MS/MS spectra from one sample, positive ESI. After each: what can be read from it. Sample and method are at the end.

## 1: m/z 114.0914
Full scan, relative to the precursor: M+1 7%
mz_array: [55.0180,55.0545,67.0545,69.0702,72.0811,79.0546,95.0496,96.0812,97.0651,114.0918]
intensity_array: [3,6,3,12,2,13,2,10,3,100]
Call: The ion is C6H12NO+. Estimated probability 1.00. RT 665 s. Collision energy 35.
Fragment ions: 55.0180 = C3H3O+ loss of C3H9N; 55.0545 = C4H7+ loss of C2H5NO; 67.0545 = C5H7+ loss of CH5NO; 69.0702 = C5H9+ loss of CH3NO; 72.0811 = C4H10N+ loss of C2H2O; 79.0546 = C6H7+ loss of H2O + NH3; 96.0812 = C6H10N+ loss of H2O; 97.0651 = C6H9O+ loss of NH3; 114.0918 = C6H12NO+ precursor

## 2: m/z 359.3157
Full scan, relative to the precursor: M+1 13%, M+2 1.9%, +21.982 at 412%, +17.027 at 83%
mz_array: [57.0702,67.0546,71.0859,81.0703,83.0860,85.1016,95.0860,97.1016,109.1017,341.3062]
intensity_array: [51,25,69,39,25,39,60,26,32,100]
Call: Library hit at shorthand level: MG 18:0 | C21H42O4 | [M+H]+. RT 670 s. Collision energy 35.
Fragment ions: 57.0702 = C4H9+; 67.0546 = C5H7+; 71.0859 = C5H11+; 81.0703 = C6H9+; 83.0860 = C6H11+; 85.1016 = C6H13+; 95.0860 = C7H11+; 97.1016 = C7H13+; 109.1017 = C8H13+; 341.3062 = C21H41O3+ loss of H2O

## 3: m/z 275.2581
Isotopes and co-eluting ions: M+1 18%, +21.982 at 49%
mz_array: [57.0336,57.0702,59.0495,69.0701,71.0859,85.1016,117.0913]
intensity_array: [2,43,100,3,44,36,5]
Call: Likely formula C16H34O3 ([M+H]+, ion C16H35O3+). Estimated probability 0.99. RT 661 s. Collision energy 35.
Fragment ions: 57.0702 = C4H9+; 59.0495 = C3H7O+; 71.0859 = C5H11+; 85.1016 = C6H13+; 117.0913 = C6H13O2+
Possible structures for C16H34O3 [M+H]+ (probability): 1-(1-decoxypropan-2-yloxy)propan-2-ol, CCCCCCCCCCOCC(C)OCC(C)O: 11%; CC(C)CCCC(C)CCOCC(C)OCC(C)O (in silico): 8%; something else: 81%

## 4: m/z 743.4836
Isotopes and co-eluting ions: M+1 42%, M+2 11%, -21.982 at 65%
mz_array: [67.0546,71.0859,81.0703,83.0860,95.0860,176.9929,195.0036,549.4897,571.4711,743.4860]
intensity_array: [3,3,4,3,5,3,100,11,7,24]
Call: Likely formula C38H73O10P ([M+Na]+, ion C38H73NaO10P+). Estimated probability 0.99. RT 660 s. Collision energy 35.
Fragment ions: 81.0703 = C6H9+; 95.0860 = C7H11+; 195.0036 = C3H9NaO6P+; 549.4897 = C35H65O4+; 571.4711 = C35H64NaO4+; 743.4860 = C38H73NaO10P+ precursor

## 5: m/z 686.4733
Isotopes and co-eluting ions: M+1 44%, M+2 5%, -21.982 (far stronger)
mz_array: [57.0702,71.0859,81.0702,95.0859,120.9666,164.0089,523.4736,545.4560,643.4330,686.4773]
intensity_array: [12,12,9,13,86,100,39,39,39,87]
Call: Likely formula C35H70NO8P ([M+Na]+, ion C35H70NNaO8P+). Estimated probability 0.97. RT 661 s. Collision energy 35.
Fragment ions: 57.0702 = C4H9+; 71.0859 = C5H11+; 81.0702 = C6H9+; 95.0859 = C7H11+; 164.0089 = C2H8NNaO4P+; 545.4560 = C33H62NaO4+; 643.4330 = C33H65NaO8P+ loss of C2H5N; 686.4773 = C35H70NNaO8P+ precursor

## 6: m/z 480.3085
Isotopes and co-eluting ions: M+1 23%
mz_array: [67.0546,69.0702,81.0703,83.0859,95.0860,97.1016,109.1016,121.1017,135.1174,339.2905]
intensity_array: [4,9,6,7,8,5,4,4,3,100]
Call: Lipid: LPE 18:1 (C23H46NO7P, [M+H]+). RT 664 s. Collision energy 35.
Fragment ions: 67.0546 = C5H7+; 69.0702 = C5H9+; 81.0703 = C6H9+; 83.0859 = C6H11+; 95.0860 = C7H11+; 97.1016 = C7H13+; 109.1016 = C8H13+; 339.2905 = C21H39O3+

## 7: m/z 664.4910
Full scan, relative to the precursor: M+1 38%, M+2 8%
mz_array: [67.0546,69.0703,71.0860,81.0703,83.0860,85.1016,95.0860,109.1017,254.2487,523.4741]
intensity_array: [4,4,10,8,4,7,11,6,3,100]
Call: Level 3: PE 30:0 | C35H70NO8P | [M+H]+. RT 662 s. Collision energy 35.
Fragment ions: 67.0546 = C5H7+; 69.0703 = C5H9+; 71.0860 = C5H11+; 81.0703 = C6H9+; 83.0860 = C6H11+; 85.1016 = C6H13+; 95.0860 = C7H11+; 109.1017 = C8H13+; 523.4741 = C33H63O4+

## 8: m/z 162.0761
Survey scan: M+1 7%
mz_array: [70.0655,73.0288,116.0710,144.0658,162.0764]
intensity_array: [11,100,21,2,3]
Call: The ion is C6H12NO4+. Estimated probability 0.99. RT 669 s. Collision energy 35.
Fragment ions: 70.0655 = C4H8N+ loss of C2H4O4; 73.0288 = C3H5O2+ loss of C3H7NO2; 116.0710 = C5H10NO2+ loss of CH2O2; 162.0764 = C6H12NO4+ precursor

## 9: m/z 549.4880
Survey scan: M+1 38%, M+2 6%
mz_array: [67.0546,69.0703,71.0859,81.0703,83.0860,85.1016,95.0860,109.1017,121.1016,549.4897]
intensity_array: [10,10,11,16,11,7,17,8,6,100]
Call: The ion is C35H65O4+. Estimated probability 1.00. RT 659 s. Collision energy 35.
Fragment ions: 67.0546 = C5H7+; 69.0703 = C5H9+; 71.0859 = C5H11+; 81.0703 = C6H9+; 83.0860 = C6H11+; 85.1016 = C6H13+; 95.0860 = C7H11+; 109.1017 = C8H13+; 121.1016 = C9H13+; 549.4897 = C35H65O4+ precursor

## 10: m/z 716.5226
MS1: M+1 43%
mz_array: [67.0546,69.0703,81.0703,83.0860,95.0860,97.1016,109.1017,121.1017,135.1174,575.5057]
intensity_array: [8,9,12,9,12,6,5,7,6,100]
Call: [M+H]+ of PE 34:2, C39H74NO8P (rule-based lipid annotation). RT 660 s. Collision energy 35.
Fragment ions: 67.0546 = C5H7+; 69.0703 = C5H9+; 81.0703 = C6H9+; 83.0860 = C6H11+; 95.0860 = C7H11+; 97.1016 = C7H13+; 109.1017 = C8H13+; 121.1017 = C9H13+; 135.1174 = C10H15+; 575.5057 = C37H67O4+

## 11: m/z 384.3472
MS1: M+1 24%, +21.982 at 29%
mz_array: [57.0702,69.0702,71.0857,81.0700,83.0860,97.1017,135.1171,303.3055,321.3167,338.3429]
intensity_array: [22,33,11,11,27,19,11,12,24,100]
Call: Likely formula C23H45NO3 ([M+H]+, ion C23H46NO3+). Estimated probability 0.94. RT 658 s. Collision energy 35.
Fragment ions: 57.0702 = C4H9+; 69.0702 = C5H9+; 71.0857 = C5H11+; 81.0700 = C6H9+; 83.0860 = C6H11+; 97.1017 = C7H13+; 135.1171 = C10H15+; 303.3055 = C22H39+ loss of CH7NO3; 321.3167 = C22H41O+ loss of CH5NO2; 338.3429 = C22H44NO+ loss of CH2O2

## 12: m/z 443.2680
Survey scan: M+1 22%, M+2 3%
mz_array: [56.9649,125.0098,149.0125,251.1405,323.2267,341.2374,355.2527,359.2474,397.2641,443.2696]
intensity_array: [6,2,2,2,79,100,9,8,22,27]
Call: Unknown. RT 670 s. Collision energy 35.

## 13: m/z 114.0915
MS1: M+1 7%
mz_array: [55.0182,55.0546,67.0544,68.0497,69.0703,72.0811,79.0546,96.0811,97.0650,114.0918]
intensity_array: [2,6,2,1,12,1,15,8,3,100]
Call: The ion is C6H12NO+. Estimated probability 1.00. RT 659 s. Collision energy 35.
Fragment ions: 55.0182 = C3H3O+ loss of C3H9N; 55.0546 = C4H7+ loss of C2H5NO; 67.0544 = C5H7+ loss of CH5NO; 68.0497 = C4H6N+ loss of C2H6O; 69.0703 = C5H9+ loss of CH3NO; 72.0811 = C4H10N+ loss of C2H2O; 79.0546 = C6H7+ loss of H2O + NH3; 96.0811 = C6H10N+ loss of H2O; 97.0650 = C6H9O+ loss of NH3; 114.0918 = C6H12NO+ precursor

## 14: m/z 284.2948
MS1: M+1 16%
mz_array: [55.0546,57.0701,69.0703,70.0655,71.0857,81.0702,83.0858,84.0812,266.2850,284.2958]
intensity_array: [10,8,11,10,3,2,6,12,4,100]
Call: Likely formula C18H37NO ([M+H]+, ion C18H38NO+). Estimated probability 0.88. RT 662 s. Collision energy 35.
Fragment ions: 55.0546 = C4H7+; 57.0701 = C4H9+; 69.0703 = C5H9+; 70.0655 = C4H8N+; 71.0857 = C5H11+; 81.0702 = C6H9+; 83.0858 = C6H11+; 84.0812 = C5H10N+; 266.2850 = C18H36N+ loss of H2O; 284.2958 = C18H38NO+ precursor
Possible structures for C18H37NO [M+H]+ (probability): N-octadecylidenehydroxylamine, CCCCCCCCCCCCCCCCCC=NO: 18%; something else: 82%

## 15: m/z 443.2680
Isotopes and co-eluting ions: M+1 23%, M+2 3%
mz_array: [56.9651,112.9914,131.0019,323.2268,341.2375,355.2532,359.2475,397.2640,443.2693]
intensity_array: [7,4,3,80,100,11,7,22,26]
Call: No annotation. RT 665 s. Collision energy 35.

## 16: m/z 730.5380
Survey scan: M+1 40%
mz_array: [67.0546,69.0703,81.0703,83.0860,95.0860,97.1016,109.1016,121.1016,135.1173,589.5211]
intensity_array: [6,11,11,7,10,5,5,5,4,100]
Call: Level 3: PE 35:2 | C40H76NO8P | [M+H]+. Sum composition; the individual chains are not resolved. RT 661 s. Collision energy 35.
Fragment ions: 67.0546 = C5H7+; 69.0703 = C5H9+; 81.0703 = C6H9+; 83.0860 = C6H11+; 95.0860 = C7H11+; 97.1016 = C7H13+; 109.1016 = C8H13+; 121.1016 = C9H13+; 135.1173 = C10H15+; 589.5211 = C38H69O4+

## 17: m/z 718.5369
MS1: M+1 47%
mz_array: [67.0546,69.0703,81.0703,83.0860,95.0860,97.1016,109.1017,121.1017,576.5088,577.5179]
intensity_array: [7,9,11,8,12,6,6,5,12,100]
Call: PE 34:1, C39H76NO8P, [M+H]+; phosphatidylethanolamine by its class-specific fragments. RT 672 s. Collision energy 35.
Fragment ions: 67.0546 = C5H7+; 69.0703 = C5H9+; 81.0703 = C6H9+; 83.0860 = C6H11+; 95.0860 = C7H11+; 97.1016 = C7H13+; 109.1017 = C8H13+; 121.1017 = C9H13+

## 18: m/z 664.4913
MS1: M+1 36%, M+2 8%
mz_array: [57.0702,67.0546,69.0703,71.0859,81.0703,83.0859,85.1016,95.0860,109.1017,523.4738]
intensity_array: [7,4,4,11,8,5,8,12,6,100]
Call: Level 3: PE 30:0 | C35H70NO8P | [M+H]+. Only the total of carbons and double bonds is known. RT 668 s. Collision energy 35.
Fragment ions: 57.0702 = C4H9+; 67.0546 = C5H7+; 69.0703 = C5H9+; 71.0859 = C5H11+; 81.0703 = C6H9+; 83.0859 = C6H11+; 85.1016 = C6H13+; 95.0860 = C7H11+; 109.1017 = C8H13+; 523.4738 = C33H63O4+

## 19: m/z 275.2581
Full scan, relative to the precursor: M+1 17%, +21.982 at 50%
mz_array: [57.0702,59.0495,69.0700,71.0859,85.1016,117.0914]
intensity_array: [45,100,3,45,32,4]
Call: Likely formula C16H34O3 ([M+H]+, ion C16H35O3+). Estimated probability 0.99. RT 666 s. Collision energy 35.
Fragment ions: 57.0702 = C4H9+; 59.0495 = C3H7O+; 71.0859 = C5H11+; 85.1016 = C6H13+
Possible structures for C16H34O3 [M+H]+ (probability): 1-(1-decoxypropan-2-yloxy)propan-2-ol, CCCCCCCCCCOCC(C)OCC(C)O: 11%; CC(C)CCCC(C)CCOCC(C)OCC(C)O (in silico): 8%; something else: 81%

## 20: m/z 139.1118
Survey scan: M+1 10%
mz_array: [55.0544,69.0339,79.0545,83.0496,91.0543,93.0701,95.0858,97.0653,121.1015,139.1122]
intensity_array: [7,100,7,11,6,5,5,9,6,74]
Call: C9H14O, seen as [M+H]+. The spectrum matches Isophorone, CC1=CC(=O)CC(C)(C)C1 (MSI level 2). RT 661 s. Collision energy 35.
Fragment ions: 55.0544 = C4H7+ loss of C5H8O; 69.0339 = C4H5O+ loss of C5H10; 79.0545 = C6H7+ loss of C3H8O; 83.0496 = C5H7O+ loss of C4H8; 91.0543 = C7H7+ loss of C2H8O; 93.0701 = C7H9+ loss of C2H6O; 95.0858 = C7H11+ loss of C2H4O; 97.0653 = C6H9O+ loss of C3H6; 121.1015 = C9H13+ loss of H2O; 139.1122 = C9H15O+ precursor

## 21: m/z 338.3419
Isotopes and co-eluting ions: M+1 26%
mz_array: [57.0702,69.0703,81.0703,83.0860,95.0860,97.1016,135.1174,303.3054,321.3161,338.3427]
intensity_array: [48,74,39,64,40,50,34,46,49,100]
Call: The ion is C22H44NO+. Estimated probability 1.00. RT 659 s. Collision energy 35.
Fragment ions: 57.0702 = C4H9+; 69.0703 = C5H9+; 81.0703 = C6H9+; 83.0860 = C6H11+; 95.0860 = C7H11+; 97.1016 = C7H13+; 135.1174 = C10H15+; 303.3054 = C22H39+ loss of H2O + NH3; 321.3161 = C22H41O+ loss of NH3; 338.3427 = C22H44NO+ precursor

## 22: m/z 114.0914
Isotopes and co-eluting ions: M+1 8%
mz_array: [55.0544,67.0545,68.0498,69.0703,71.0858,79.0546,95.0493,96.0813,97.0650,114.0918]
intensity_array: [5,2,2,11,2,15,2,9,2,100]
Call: The ion is C6H12NO+. Estimated probability 1.00. RT 670 s. Collision energy 35.
Fragment ions: 55.0544 = C4H7+ loss of C2H5NO; 67.0545 = C5H7+ loss of CH5NO; 68.0498 = C4H6N+ loss of C2H6O; 69.0703 = C5H9+ loss of CH3NO; 71.0858 = C5H11+ loss of HNCO; 79.0546 = C6H7+ loss of H2O + NH3; 96.0813 = C6H10N+ loss of H2O; 97.0650 = C6H9O+ loss of NH3; 114.0918 = C6H12NO+ precursor

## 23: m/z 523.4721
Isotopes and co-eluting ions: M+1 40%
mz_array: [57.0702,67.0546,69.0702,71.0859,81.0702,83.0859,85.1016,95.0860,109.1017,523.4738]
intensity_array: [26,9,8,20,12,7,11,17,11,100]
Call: The ion is C33H63O4+. Estimated probability 1.00. RT 669 s. Collision energy 35.
Fragment ions: 57.0702 = C4H9+; 67.0546 = C5H7+; 69.0702 = C5H9+; 71.0859 = C5H11+; 81.0702 = C6H9+; 83.0859 = C6H11+; 85.1016 = C6H13+; 95.0860 = C7H11+; 109.1017 = C8H13+; 523.4738 = C33H63O4+ precursor

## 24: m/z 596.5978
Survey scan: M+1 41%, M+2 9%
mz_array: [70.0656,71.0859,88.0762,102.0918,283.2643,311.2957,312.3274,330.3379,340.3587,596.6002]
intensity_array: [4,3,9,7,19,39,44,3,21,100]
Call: The ion is C38H78NO3+. Estimated probability 1.00. RT 667 s. Collision energy 35.
Fragment ions: 71.0859 = C5H11+; 283.2643 = C18H35O2+; 311.2957 = C20H39O2+; 312.3274 = C20H42NO+; 330.3379 = C20H44NO2+; 340.3587 = C22H46NO+; 596.6002 = C38H78NO3+ precursor

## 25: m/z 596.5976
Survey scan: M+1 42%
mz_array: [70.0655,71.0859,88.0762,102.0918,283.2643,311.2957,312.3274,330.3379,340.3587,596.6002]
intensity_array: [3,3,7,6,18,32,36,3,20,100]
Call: The ion is C38H78NO3+. Estimated probability 1.00. RT 663 s. Collision energy 35.
Fragment ions: 71.0859 = C5H11+; 283.2643 = C18H35O2+; 311.2957 = C20H39O2+; 312.3274 = C20H42NO+; 330.3379 = C20H44NO2+; 340.3587 = C22H46NO+; 596.6002 = C38H78NO3+ precursor

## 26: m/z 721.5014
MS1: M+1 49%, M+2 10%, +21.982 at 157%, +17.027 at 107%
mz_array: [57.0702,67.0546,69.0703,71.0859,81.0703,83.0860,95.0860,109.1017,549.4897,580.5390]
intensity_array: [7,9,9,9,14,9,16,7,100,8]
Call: Likely formula C38H73O10P ([M+H]+, ion C38H74O10P+). Estimated probability 0.97. RT 661 s. Collision energy 35.
Fragment ions: 57.0702 = C4H9+; 67.0546 = C5H7+; 69.0703 = C5H9+; 71.0859 = C5H11+; 81.0703 = C6H9+; 83.0860 = C6H11+; 95.0860 = C7H11+; 109.1017 = C8H13+; 549.4897 = C35H65O4+

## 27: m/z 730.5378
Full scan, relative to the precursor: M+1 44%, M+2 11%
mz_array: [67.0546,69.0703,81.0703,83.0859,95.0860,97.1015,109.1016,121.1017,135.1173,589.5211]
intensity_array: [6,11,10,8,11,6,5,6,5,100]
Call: Fragments are those of a phosphatidylethanolamine. Mass fits PE 35:2, C40H76NO8P, as [M+H]+. RT 672 s. Collision energy 35.
Fragment ions: 67.0546 = C5H7+; 69.0703 = C5H9+; 81.0703 = C6H9+; 83.0859 = C6H11+; 95.0860 = C7H11+; 97.1015 = C7H13+; 109.1016 = C8H13+; 121.1017 = C9H13+; 135.1173 = C10H15+; 589.5211 = C38H69O4+

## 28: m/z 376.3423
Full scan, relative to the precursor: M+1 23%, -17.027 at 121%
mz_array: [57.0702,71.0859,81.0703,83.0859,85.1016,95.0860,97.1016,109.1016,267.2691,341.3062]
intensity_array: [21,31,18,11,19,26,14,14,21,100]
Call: C21H42O4, seen as [M+NH4]+: MG 18:0. The spectrum gives chain length, not branching or attachment site. RT 670 s. Collision energy 35.
Fragment ions: 71.0859 = C5H11+; 81.0703 = C6H9+; 83.0859 = C6H11+; 85.1016 = C6H13+; 95.0860 = C7H11+; 97.1016 = C7H13+; 109.1016 = C8H13+; 267.2691 = C18H35O+; 341.3062 = C21H41O3+ loss of H2O + NH3

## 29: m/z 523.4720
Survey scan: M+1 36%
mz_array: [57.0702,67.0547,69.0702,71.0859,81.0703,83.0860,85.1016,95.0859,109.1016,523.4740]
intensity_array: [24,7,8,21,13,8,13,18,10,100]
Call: The ion is C33H63O4+. Estimated probability 1.00. RT 663 s. Collision energy 35.
Fragment ions: 57.0702 = C4H9+; 67.0547 = C5H7+; 69.0702 = C5H9+; 71.0859 = C5H11+; 81.0703 = C6H9+; 83.0860 = C6H11+; 85.1016 = C6H13+; 95.0859 = C7H11+; 109.1016 = C8H13+; 523.4740 = C33H63O4+ precursor

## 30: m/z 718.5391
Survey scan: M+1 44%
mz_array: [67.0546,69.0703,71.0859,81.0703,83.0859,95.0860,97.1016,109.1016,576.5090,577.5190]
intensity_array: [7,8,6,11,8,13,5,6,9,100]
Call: PE 34:1, C39H76NO8P, [M+H]+; phosphatidylethanolamine by its class-specific fragments. RT 661 s. Collision energy 35.
Fragment ions: 67.0546 = C5H7+; 69.0703 = C5H9+; 71.0859 = C5H11+; 81.0703 = C6H9+; 83.0859 = C6H11+; 95.0860 = C7H11+; 97.1016 = C7H13+; 109.1016 = C8H13+

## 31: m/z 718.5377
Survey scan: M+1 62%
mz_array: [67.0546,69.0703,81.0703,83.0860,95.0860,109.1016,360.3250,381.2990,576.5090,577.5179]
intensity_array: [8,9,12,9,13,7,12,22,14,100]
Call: phosphatidylethanolamine; PE 34:1; C39H76NO8P; [M+H]+. Sum composition; the individual chains are not resolved. RT 666 s. Collision energy 35.
Fragment ions: 67.0546 = C5H7+; 69.0703 = C5H9+; 81.0703 = C6H9+; 83.0860 = C6H11+; 95.0860 = C7H11+; 109.1016 = C8H13+

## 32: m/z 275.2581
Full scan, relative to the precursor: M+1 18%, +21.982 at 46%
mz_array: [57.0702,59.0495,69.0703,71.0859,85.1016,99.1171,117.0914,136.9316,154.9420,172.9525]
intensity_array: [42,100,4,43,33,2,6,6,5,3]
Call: Likely formula C16H34O3 ([M+H]+, ion C16H35O3+). Estimated probability 0.98. RT 672 s. Collision energy 35.
Fragment ions: 57.0702 = C4H9+; 59.0495 = C3H7O+; 69.0703 = C5H9+; 71.0859 = C5H11+; 85.1016 = C6H13+; 117.0914 = C6H13O2+
Possible structures for C16H34O3 [M+H]+ (probability): 1-(1-decoxypropan-2-yloxy)propan-2-ol, CCCCCCCCCCOCC(C)OCC(C)O: 11%; CC(C)CCCC(C)CCOCC(C)OCC(C)O (in silico): 8%; something else: 81%

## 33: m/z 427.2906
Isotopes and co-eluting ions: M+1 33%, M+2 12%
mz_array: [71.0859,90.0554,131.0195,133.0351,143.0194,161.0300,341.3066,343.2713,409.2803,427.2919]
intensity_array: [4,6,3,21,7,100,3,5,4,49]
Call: Unknown. RT 669 s. Collision energy 35.

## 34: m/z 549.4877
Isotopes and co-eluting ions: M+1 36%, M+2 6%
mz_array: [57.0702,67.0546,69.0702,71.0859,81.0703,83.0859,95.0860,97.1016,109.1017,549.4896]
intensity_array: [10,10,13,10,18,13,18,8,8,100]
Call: The ion is C35H65O4+. Estimated probability 1.00. RT 670 s. Collision energy 35.
Fragment ions: 57.0702 = C4H9+; 67.0546 = C5H7+; 69.0702 = C5H9+; 71.0859 = C5H11+; 81.0703 = C6H9+; 83.0859 = C6H11+; 95.0860 = C7H11+; 97.1016 = C7H13+; 109.1017 = C8H13+; 549.4896 = C35H65O4+ precursor

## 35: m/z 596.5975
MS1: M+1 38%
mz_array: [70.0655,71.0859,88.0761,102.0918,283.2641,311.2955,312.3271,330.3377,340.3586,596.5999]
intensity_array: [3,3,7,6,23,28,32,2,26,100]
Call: The ion is C38H78NO3+. Estimated probability 1.00. RT 658 s. Collision energy 35.
Fragment ions: 71.0859 = C5H11+; 283.2641 = C18H35O2+; 311.2955 = C20H39O2+; 312.3271 = C20H42NO+; 330.3377 = C20H44NO2+; 340.3586 = C22H46NO+; 596.5999 = C38H78NO3+ precursor

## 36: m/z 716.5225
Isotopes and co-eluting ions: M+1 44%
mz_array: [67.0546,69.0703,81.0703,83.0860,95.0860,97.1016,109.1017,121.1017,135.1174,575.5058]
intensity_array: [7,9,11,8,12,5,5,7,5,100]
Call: PE 34:2, C39H74NO8P, [M+H]+; phosphatidylethanolamine by its class-specific fragments. RT 671 s. Collision energy 35.
Fragment ions: 67.0546 = C5H7+; 69.0703 = C5H9+; 81.0703 = C6H9+; 83.0860 = C6H11+; 95.0860 = C7H11+; 97.1016 = C7H13+; 109.1017 = C8H13+; 121.1017 = C9H13+; 135.1174 = C10H15+; 575.5058 = C37H67O4+

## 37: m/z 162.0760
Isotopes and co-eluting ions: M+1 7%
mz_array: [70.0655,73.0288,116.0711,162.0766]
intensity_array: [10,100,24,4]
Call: The ion is C6H12NO4+. Estimated probability 0.99. RT 663 s. Collision energy 35.
Fragment ions: 70.0655 = C4H8N+ loss of C2H4O4; 73.0288 = C3H5O2+ loss of C3H7NO2; 116.0711 = C5H10NO2+ loss of CH2O2; 162.0766 = C6H12NO4+ precursor

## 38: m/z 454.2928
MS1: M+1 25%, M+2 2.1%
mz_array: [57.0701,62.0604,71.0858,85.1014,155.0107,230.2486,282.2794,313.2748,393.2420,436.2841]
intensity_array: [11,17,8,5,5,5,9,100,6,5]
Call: Fragments are those of a lysophosphatidylethanolamine. Mass fits LPE 16:0, C21H44NO7P, as [M+H]+. RT 672 s. Collision energy 35.
Fragment ions: 57.0701 = C4H9+; 62.0604 = C2H8NO+; 71.0858 = C5H11+; 85.1014 = C6H13+; 155.0107 = C3H8O5P+; 230.2486 = C14H32NO+; 282.2794 = C18H36NO+; 313.2748 = C19H37O3+; 393.2420 = C19H38O6P+ loss of C2H7NO; 436.2841 = C21H43NO6P+ loss of H2O

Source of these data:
Source: Vibrio cholerae
Mass spectrometer: Thermo Fusion Orbitrap
Strain: N16961 background
Method: rp pos
Material: bacterial cells
This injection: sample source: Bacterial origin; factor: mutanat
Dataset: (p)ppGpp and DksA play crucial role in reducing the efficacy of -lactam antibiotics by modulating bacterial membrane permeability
